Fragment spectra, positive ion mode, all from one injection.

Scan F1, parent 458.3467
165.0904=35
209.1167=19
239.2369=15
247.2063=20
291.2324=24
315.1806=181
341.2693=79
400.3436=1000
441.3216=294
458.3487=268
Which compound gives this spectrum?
The ion is C25H48NO6+. RT = 92 s.
Assigned peaks: m/z 315.1806 C16H27O6+; m/z 341.2693 C20H37O4+; m/z 400.3436 C23H46NO4+ (C2H2O2 lost); m/z 441.3216 C25H45O6+ (NH3 lost); m/z 458.3487 precursor

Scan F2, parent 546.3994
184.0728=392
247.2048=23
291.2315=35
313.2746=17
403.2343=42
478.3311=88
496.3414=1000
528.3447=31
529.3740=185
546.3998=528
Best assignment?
Unassigned. RT = 93 s

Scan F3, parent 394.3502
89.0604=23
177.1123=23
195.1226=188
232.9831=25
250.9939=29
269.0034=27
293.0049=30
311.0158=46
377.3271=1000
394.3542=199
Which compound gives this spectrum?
C21H48NO5+; most likely C21H44O5 as [M+NH4]+. No structure assigned. Class: Organooxygen compounds. RT = 108 s.
Ranked candidates for C21H44O5 [M+NH4]+: 2-[2-[2-(2-tridecoxyethoxy)ethoxy]ethoxy]ethanol, CCCCCCCCCCCCCOCCOCCOCCOCCO (0.25); 2-[2-[2-[2-(11-methyldodecoxy)ethoxy]ethoxy]ethoxy]ethanol, CC(C)CCCCCCCCCCOCCOCCOCCOCCO (0.03); not listed (0.72)
Assigned peaks: m/z 195.1226 C8H19O5+; m/z 377.3271 C21H45O5+ (NH3 lost); m/z 394.3542 precursor

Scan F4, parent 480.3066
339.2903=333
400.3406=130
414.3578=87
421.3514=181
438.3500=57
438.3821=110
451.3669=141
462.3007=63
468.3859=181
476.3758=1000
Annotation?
LPE 18:1, C23H46NO7P, [M+H]+; lysophosphatidylethanolamine by its class-specific fragments. The chain is known only by its carbons and double bonds. RT = 110 s.
Assigned peaks: m/z 339.2903 C21H39O3+; m/z 400.3406 C23H46NO4+ (HPO3 lost)

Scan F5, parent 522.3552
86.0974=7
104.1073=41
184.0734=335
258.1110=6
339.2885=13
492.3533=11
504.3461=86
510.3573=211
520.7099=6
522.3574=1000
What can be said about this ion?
Level 3: LPC 18:1 | C26H52NO7P | [M+H]+. RT = 111 s.
Assigned peaks: m/z 104.1073 C5H14NO+; m/z 184.0734 C5H15NO4P+; m/z 504.3461 C26H51NO6P+ (H2O lost); m/z 522.3574 precursor

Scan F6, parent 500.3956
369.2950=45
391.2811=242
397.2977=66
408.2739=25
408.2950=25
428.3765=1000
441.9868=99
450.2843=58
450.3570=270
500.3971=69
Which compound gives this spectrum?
Not annotated. RT = 141 s

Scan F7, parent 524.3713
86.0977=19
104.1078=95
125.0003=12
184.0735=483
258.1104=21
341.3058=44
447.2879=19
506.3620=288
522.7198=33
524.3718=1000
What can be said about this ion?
Fragments are those of a lysophosphatidylcholine. Mass fits LPC 18:0, C26H54NO7P, as [M+H]+. The spectrum gives chain length, not branching or attachment site. RT = 145 s.
Assigned peaks: m/z 104.1078 C5H14NO+; m/z 184.0735 C5H15NO4P+; m/z 258.1104 C8H21NO6P+; m/z 341.3058 C21H41O3+; m/z 506.3620 C26H53NO6P+ (H2O lost); m/z 524.3718 precursor

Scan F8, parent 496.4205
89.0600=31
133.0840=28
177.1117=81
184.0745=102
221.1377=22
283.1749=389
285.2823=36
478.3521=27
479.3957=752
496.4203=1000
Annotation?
C26H58NO7+; most likely C26H54O7 as [M+NH4]+. No structure assigned. Class: Organooxygen compounds. RT = 155 s.
Ranked candidates for C26H54O7 [M+NH4]+: 3,6,9,12,15,18-Hexaoxadotriacontan-1-ol, CCCCCCCCCCCCCCOCCOCCOCCOCCOCCOCCO (0.30); CCCCCCCCCCCCC(C)OCCOCCOCCOCCOCCOCCO (in silico) (0.07); not listed (0.63)
Assigned peaks: m/z 283.1749 C12H27O7+; m/z 479.3957 C26H55O7+ (NH3 lost); m/z 496.4203 precursor

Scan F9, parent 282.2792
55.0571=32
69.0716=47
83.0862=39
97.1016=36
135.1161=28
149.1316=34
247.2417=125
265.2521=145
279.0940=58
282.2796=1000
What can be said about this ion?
C18H36NO+; most likely C18H35NO as [M+H]+. No structure assigned. Class: Fatty Acyls. RT = 160 s.
Assigned peaks: m/z 83.0862 C6H11+; m/z 97.1016 C7H13+; m/z 135.1161 C10H15+; m/z 149.1316 C11H17+; m/z 247.2417 C18H31+ (H2O + NH3 lost); m/z 265.2521 C18H33O+ (NH3 lost); m/z 282.2796 precursor

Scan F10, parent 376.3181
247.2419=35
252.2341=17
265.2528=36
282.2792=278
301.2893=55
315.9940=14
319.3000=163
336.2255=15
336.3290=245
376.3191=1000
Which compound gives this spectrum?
The ion is C22H43NNaO2+. This ion alone may not settle the call. RT = 161 s.
Assigned peaks: m/z 247.2419 C18H31+; m/z 265.2528 C18H33O+; m/z 282.2792 C18H36NO+ (C4H7NaO lost); m/z 301.2893 C22H37+ (H6NNaO2 lost); m/z 319.3000 C22H39O+ (H4NNaO lost); m/z 376.3191 precursor

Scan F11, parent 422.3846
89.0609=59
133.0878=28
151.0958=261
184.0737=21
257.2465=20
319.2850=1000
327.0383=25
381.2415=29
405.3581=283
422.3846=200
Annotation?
C23H52NO5+; most likely C23H48O5 as [M+NH4]+. No structure assigned. Class: Organooxygen compounds. RT = 167 s.
Assigned peaks: m/z 151.0958 C6H15O4+; m/z 319.2850 C18H39O4+; m/z 405.3581 C23H49O5+ (NH3 lost); m/z 422.3846 precursor

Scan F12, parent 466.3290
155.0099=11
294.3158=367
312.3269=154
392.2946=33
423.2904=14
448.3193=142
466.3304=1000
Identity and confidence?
C23H49NO6P+; most likely C23H48NO6P as [M+H]+. No structure assigned. Class: Glycerophospholipids. RT = 175 s.
Assigned peaks: m/z 294.3158 C20H40N+; m/z 312.3269 C20H42NO+; m/z 392.2946 C20H43NO4P+ (C3H6O2 lost); m/z 448.3193 C23H47NO5P+ (H2O lost); m/z 466.3304 precursor

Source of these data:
Organism or sample type: Rattus norvegicus
Preparation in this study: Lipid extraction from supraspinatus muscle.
Sample metadata: setting: right shoulder; material: supraspinatus muscle; time: 0 days after surgery; health: rotator cuff tear
Title: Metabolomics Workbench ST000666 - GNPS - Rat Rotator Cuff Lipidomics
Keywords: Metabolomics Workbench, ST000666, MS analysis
